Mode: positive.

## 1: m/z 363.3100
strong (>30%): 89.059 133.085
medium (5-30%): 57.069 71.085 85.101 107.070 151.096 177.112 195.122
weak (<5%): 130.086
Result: 3,6,9,12-Tetraoxatetracosan-1-ol, C20H42O5, [M+H]+, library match (level 2). SMILES C(CCCC)CCCCCCCOCCOCCOCCOCCO Chain isomers are possible. Eluted at 10.2 min.
Fragment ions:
195.122 C8H19O5+
151.096 C6H15O4+
107.070 C4H11O3+
85.101 C6H13+
71.085 C5H11+
57.069 C4H9+

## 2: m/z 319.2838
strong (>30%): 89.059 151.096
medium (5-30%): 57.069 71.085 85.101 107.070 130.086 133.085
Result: [M+H]+ of Triethylene Glycol Monododecyl Ether (C18H38O4); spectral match. CCCCCCCCCCCCOCCOCCOCCO Chain isomers are possible. Eluted at 10.2 min.
Fragment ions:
151.096 C6H15O4+
107.070 C4H11O3+
85.101 C6H13+
71.085 C5H11+
57.069 C4H9+

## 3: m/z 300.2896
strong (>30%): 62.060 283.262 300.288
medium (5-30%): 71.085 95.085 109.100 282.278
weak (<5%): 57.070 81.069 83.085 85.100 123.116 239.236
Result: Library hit: Palmitoylethanolamide; C18H37NO2; [M+H]+; CCCCCCCCCCCCCCCC(=O)NCCO. Lipid shorthand: NAE 16:0. Chain isomers are possible. Eluted at 10.2 min.
Fragment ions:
300.288 C18H38NO2+ precursor
283.262 C18H35O2+ loss of NH3
282.278 C18H36NO+ loss of H2O
123.116 C9H15+
109.100 C8H13+
95.085 C7H11+
85.100 C6H13+
83.085 C6H11+
81.069 C6H9+
71.085 C5H11+
62.060 C2H8NO+
57.070 C4H9+

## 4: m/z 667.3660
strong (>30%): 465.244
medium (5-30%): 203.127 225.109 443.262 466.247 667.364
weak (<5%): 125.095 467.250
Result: C33H56NaO12+; most likely C33H56O12 as [M+Na]+. No structure assigned. Estimated probability 0.99. Eluted at 10.2 min.
Fragment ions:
667.364 C33H56NaO12+ precursor
465.244 C23H38NaO8+
443.262 C23H39O8+
225.109 C10H18NaO4+
203.127 C10H19O4+
Ranked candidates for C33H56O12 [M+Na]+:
COC(=O)CCCCCCCC(=O)OCC(COC(=O)CCCCCCCC(=O)OC)OC(=O)CCCCCCCC(=O)OC (in silico): 0.20
something else: 0.80

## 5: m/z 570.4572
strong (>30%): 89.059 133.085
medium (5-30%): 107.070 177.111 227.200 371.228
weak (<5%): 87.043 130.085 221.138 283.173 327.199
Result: C29H64NO9+; most likely C29H60O9 as [M+NH4]+. No structure assigned. Estimated probability 0.94. Eluted at 10.3 min.
Fragment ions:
327.199 C14H31O8+
283.173 C12H27O7+
227.200 C14H27O2+
177.111 C8H17O4+
133.085 C6H13O3+
107.070 C4H11O3+
89.059 C4H9O2+
Ranked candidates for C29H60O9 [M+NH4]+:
CCCCCCCCCCCC(C)OCCOCCOCCOCCOCCOCCOCCOCCO: 0.26
CCCCCCCCCCCCCOCCOCCOCCOCCOCCOCCOCCOCCO: 0.14
CCCCCCCCCCC(CC)OCCOCCOCCOCCOCCOCCOCCOCCO (in silico): 0.04
CCCCCCC(CCCCCC)OCCOCCOCCOCCOCCOCCOCCOCCO (in silico): 0.03
something else: 0.53

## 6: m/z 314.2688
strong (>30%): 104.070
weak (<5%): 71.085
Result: The ion is C18H36NO3+. Class: Carboxylic acids and derivatives. Estimated probability 1.00. Eluted at 10.5 min.
Fragment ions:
104.070 C4H10NO2+

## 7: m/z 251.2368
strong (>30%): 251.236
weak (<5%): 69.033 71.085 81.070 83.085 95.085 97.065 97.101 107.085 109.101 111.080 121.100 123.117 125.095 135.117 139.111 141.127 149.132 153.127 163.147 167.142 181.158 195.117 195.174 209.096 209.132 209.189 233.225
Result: The ion is C17H31O+. Estimated probability 1.00. Eluted at 10.7 min.
Fragment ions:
251.236 C17H31O+ precursor
233.225 C17H29+ loss of H2O
209.189 C14H25O+ loss of C3H6
195.174 C13H23O+ loss of C4H8
181.158 C12H21O+ loss of C5H10
167.142 C11H19O+ loss of C6H12
163.147 C12H19+ loss of C5H12O
153.127 C10H17O+ loss of C7H14
149.132 C11H17+
141.127 C9H17O+
139.111 C9H15O+
135.117 C10H15+
125.095 C8H13O+
123.117 C9H15+
121.100 C9H13+
111.080 C7H11O+
109.101 C8H13+
107.085 C8H11+
97.101 C7H13+
97.065 C6H9O+
95.085 C7H11+
83.085 C6H11+
81.070 C6H9+
71.085 C5H11+
69.033 C4H5O+

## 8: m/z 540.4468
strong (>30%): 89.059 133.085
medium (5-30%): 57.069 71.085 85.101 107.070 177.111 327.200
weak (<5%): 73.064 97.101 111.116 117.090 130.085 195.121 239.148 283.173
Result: C28H62NO8+; most likely C28H58O8 as [M+NH4]+. No structure assigned. Estimated probability 0.99. Eluted at 10.7 min.
Fragment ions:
327.200 C14H31O8+
239.148 C10H23O6+
107.070 C4H11O3+
85.101 C6H13+
71.085 C5H11+
57.069 C4H9+
Ranked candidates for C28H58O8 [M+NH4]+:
CCCCCCCCCCCCCCOCCOCCOCCOCCOCCOCCOCCO: 0.53
something else: 0.47

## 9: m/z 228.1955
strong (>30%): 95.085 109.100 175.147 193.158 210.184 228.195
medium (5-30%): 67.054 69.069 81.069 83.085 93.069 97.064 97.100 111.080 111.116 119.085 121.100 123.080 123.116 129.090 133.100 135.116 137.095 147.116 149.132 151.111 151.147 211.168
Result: The ion is C13H26NO2+. Estimated probability 1.00. Eluted at 10.8 min.
Fragment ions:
228.195 C13H26NO2+ precursor
211.168 C13H23O2+ loss of NH3
210.184 C13H24NO+ loss of H2O
193.158 C13H21O+ loss of H2O + NH3
175.147 C13H19+ loss of 2 H2O + NH3
151.147 C11H19+ loss of C2H7NO2
151.111 C10H15O+ loss of C3H11NO
149.132 C11H17+ loss of C2H9NO2
147.116 C11H15+ loss of C2H11NO2
135.116 C10H15+ loss of C3H11NO2
133.100 C10H13+ loss of C3H13NO2
129.090 C7H13O2+ loss of C6H13N
123.116 C9H15+
123.080 C8H11O+
121.100 C9H13+
119.085 C9H11+
111.116 C8H15+
111.080 C7H11O+
109.100 C8H13+
97.100 C7H13+
97.064 C6H9O+
95.085 C7H11+
93.069 C7H9+
83.085 C6H11+
81.069 C6H9+
69.069 C5H9+
67.054 C5H7+

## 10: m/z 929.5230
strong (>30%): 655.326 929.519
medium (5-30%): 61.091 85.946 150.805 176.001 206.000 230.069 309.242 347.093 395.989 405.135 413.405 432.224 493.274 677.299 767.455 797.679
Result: Unassigned. Eluted at 10.8 min.

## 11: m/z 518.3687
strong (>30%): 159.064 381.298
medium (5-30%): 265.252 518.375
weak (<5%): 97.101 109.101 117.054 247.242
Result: C27H52NO8+; most likely C27H48O8 as [M+NH4]+. No structure assigned. Estimated probability 0.99. Eluted at 10.8 min.
Fragment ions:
381.298 C23H41O4+
265.252 C18H33O+
159.064 C7H11O4+
Ranked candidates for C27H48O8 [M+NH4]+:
2,3-diacetyloxypropyl 12-acetyloxyoctadecanoate, CCCCCCC(CCCCCCCCCCC(=O)OCC(COC(C)=O)OC(C)=O)OC(C)=O: 0.45
1,3-diacetyloxypropan-2-yl 12-acetyloxyoctadecanoate, CCCCCCC(CCCCCCCCCCC(=O)OC(COC(C)=O)COC(C)=O)OC(C)=O: 0.07
CCCCCCCC(CCCCCCCCCC(=O)OCC(COC(C)=O)OC(C)=O)OC(C)=O: 0.06
2,3-diacetyloxypropyl 9-acetyloxyoctadecanoate, CCCCCCCCCC(CCCCCCCC(=O)OCC(COC(C)=O)OC(C)=O)OC(C)=O: 0.04
1,3-diacetyloxypropan-2-yl 10-acetyloxyoctadecanoate, CCCCCCCCC(CCCCCCCCC(=O)OC(COC(C)=O)COC(C)=O)OC(C)=O: 0.03
something else: 0.35

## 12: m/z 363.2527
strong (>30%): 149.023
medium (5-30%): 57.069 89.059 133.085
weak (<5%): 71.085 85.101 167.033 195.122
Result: The ion is C22H35O4+. Estimated probability 1.00. Eluted at 10.9 min.
Fragment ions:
167.033 C8H7O4+
149.023 C8H5O3+
57.069 C4H9+

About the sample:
Source given for the study: environmental samples
Instrument: LTQ Orbitrap Elite
Material: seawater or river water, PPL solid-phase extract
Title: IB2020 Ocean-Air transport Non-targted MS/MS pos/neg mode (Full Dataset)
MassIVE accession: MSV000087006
